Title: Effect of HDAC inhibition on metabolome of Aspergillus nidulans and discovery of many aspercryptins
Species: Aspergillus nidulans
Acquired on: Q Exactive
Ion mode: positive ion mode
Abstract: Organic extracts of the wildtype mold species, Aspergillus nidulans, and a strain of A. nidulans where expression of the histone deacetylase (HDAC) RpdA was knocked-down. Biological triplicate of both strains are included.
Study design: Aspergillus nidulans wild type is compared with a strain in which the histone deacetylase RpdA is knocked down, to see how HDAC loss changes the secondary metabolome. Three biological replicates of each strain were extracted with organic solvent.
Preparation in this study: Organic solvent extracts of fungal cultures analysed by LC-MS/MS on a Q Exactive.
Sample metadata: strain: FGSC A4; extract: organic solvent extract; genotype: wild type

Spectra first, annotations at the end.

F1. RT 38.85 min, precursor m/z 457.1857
strong (>30%): 241.1222 [C16H17O2+] 293.1533 321.1482 [C21H21O3+] 339.1588 [C21H23O4+] 359.1477 439.1748 [C25H27O7+ loss of H2O] 457.1854 [precursor]
medium (5-30%): 195.0652 [C10H11O4+] 223.0599 [C11H11O5+] 411.1802 [C24H27O6+ loss of CH2O2]
F2. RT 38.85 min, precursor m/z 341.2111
strong (>30%): 267.1742 [C19H23O+ loss of C3H6O2] 281.1898 [C20H25O+ loss of C2H4O2] 309.1847 [C21H25O2+ loss of CH4O] 341.2109 [precursor]
medium (5-30%): 239.1792 [C18H23+] 249.1636 [C19H21+ loss of C3H8O3] 253.1585 [C18H21O+ loss of C4H8O2] 263.1793 [C20H23+ loss of C2H6O3] 268.1819 [C19H24O+•] 281.1541 [C19H21O2+ loss of C3H8O]
F3. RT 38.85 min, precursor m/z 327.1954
strong (>30%): 239.1428 [C17H19O+ loss of C4H8O2] 249.1635 [C19H21+ loss of C2H6O3] 267.1741 [C19H23O+ loss of C2H4O2] 295.1690 [C20H23O2+ loss of CH4O] 327.1952 [precursor]
medium (5-30%): 98.9845 239.1791 [C18H23+ loss of C3H4O3] 253.1585 [C18H21O+ loss of C3H6O2] 267.1380 [C18H19O2+ loss of C3H8O] 309.1846 [C21H25O2+ loss of H2O]
F4. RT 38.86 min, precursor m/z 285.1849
strong (>30%): 215.1066 [C14H15O2+ loss of C5H10] 229.1223 [C15H17O2+ loss of C4H8] 239.1793 [C18H23+ loss of CH2O2] 285.1848 [precursor]
medium (5-30%): 177.0910 [C11H13O2+] 183.1169 [C14H15+] 203.1066 [C13H15O2+ loss of C6H10] 211.1481 [C16H19+ loss of C3H6O2] 222.9688 225.1638 [C17H21+ loss of C2H4O2]
F5. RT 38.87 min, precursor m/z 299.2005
strong (>30%): 239.1429 [C17H19O+ loss of C3H8O] 239.1793 [C18H23+ loss of C2H4O2] 299.2003 [precursor]
medium (5-30%): 113.9640 211.1480 [C16H19+ loss of C4H8O2] 225.1273 [C16H17O+ loss of C4H10O] 229.1223 [C15H17O2+ loss of C5H10] 253.1586 [C18H21O+ loss of C2H6O] 267.1741 [C19H23O+ loss of CH4O] 281.1535
F6. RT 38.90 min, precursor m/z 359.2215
strong (>30%): 239.1793 [C18H23+] 267.1742 [C19H23O+ loss of C3H8O3] 285.1847 [C19H25O2+ loss of C3H6O2] 299.2005 [C20H27O2+ loss of C2H4O2] 341.2110 [C22H29O3+ loss of H2O] 359.2214 [precursor]
medium (5-30%): 209.1325 [C16H17+] 211.1481 [C16H19+] 309.1848 [C21H25O2+ loss of CH6O2] 327.1954 [C21H27O3+ loss of CH4O]
F7. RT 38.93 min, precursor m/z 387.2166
strong (>30%): 239.1793 [C18H23+] 249.1637 [C19H21+] 267.1742 [C19H23O+] 281.1899 [C20H25O+] 285.1848 [C19H25O2+] 295.1692 [C20H23O2+ loss of C3H8O3] 309.1848 [C21H25O2+ loss of C2H6O3]
medium (5-30%): 105.0703 [C8H9+] 239.1430 [C17H19O+] 341.2110 [C22H29O3+ loss of CH2O2]
F8. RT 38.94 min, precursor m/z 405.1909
strong (>30%): 105.0702 [C8H9+] 267.1742 [C19H23O+] 281.1536 [C19H21O2+] 295.1691 [C20H23O2+] 299.1641 [C19H23O3+] 309.1848 [C21H25O2+ loss of CH4O5] 323.1641 [C21H23O3+ loss of CH6O4] 341.1746 [C21H25O4+ loss of CH2O2 + H2O] 359.1853 [C21H27O5+ loss of CH2O2] 405.1907 [precursor]
F9. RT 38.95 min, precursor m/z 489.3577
strong (>30%): 249.1484 [C15H21O3+]
medium (5-30%): 119.0858 [C9H11+] 161.1325 [C12H17+] 187.1481 [C14H19+] 189.1638 [C14H21+] 203.1795 [C15H23+] 249.1843 435.3258 [C30H43O2+ loss of 3 H2O] 453.3362 [C30H45O3+ loss of 2 H2O] 471.3469 [C30H47O4+ loss of H2O]
F10. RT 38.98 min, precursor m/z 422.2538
strong (>30%): 267.1741 285.1848 [C19H25O2+] 295.1690 [C20H23O2+] 309.1847 [C21H25O2+] 327.1953 [C21H27O3+ loss of C2H9NO3] 341.2108 [C22H29O3+ loss of CH7NO3] 351.1952 [C23H27O3+ loss of H9NO3] 369.2058 [C23H29O4+ loss of 2 H2O + NH3]
medium (5-30%): 249.1636 299.2005 [C20H27O2+]
F11. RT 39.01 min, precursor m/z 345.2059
strong (>30%): 271.1691 [C18H23O2+ loss of C3H6O2] 285.1847 [C19H25O2+ loss of C2H4O2] 327.1953 [C21H27O3+ loss of H2O] 345.2057 [precursor]
medium (5-30%): 209.1323 [C16H17+] 225.1636 [C17H21+] 253.1584 [C18H21O+ loss of C3H8O3] 267.1741 [C19H23O+ loss of C2H6O3] 299.2010 [C20H27O2+ loss of CH2O2] 309.1848 [C21H25O2+ loss of 2 H2O]
F12. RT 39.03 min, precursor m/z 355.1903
strong (>30%): 267.1742 [C19H23O+ loss of C3H4O3] 281.1534 [C19H21O2+ loss of C3H6O2] 295.1691 [C20H23O2+ loss of C2H4O2] 337.1796 [C22H25O3+ loss of H2O] 355.1899 [precursor]
medium (5-30%): 249.1639 [C19H21+] 249.1844 253.1585 [C18H21O+] 309.1845 327.1953 [C21H27O3+ loss of CO]

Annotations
F1 (457.1857): Ion formula C25H29O8+; adduct and structure open.
Structure candidates for C25H28O8 [M+H]+, most likely first: Brasilianoid I, C=C1C2(C)OC(=O)C3(O)C(C)OC(=O)C13C1(C)CCC3(C=CC(=O)OC3(C)C)C(C)=C1C2=O: 0.11 | Dehydroaustinol, C=C1C2(C=CC(=O)OC2(C)C)CCC2(C)C13OC14C(=O)OC(C)(C(=C)C12C(=O)OC4C)C3O: 0.08 | something else: 0.81
F2 (341.2111): Ion formula C22H29O3+; adduct and structure open.
F3 (327.1954): Ion formula C21H27O3+; adduct and structure open.
F4 (285.1849): Ion formula C19H25O2+; adduct and structure open.
F5 (299.2005): Ion formula C20H27O2+; adduct and structure open.
F6 (359.2215): Ion formula C22H31O4+; adduct and structure open.
F7 (387.2166): Ion formula C23H31O5+; adduct and structure open.
F8 (405.1909): Ion formula probably C22H29O7+.
F9 (489.3577): Ion formula C30H49O5+; adduct and structure open.
F10 (422.2538): Ion C23H36NO6+, likely [M+NH4]+ of C23H32O6; structure open.
F11 (345.2059): Ion formula C21H29O4+; adduct and structure open.
F12 (355.1903): Ion formula C22H27O4+; adduct and structure open.
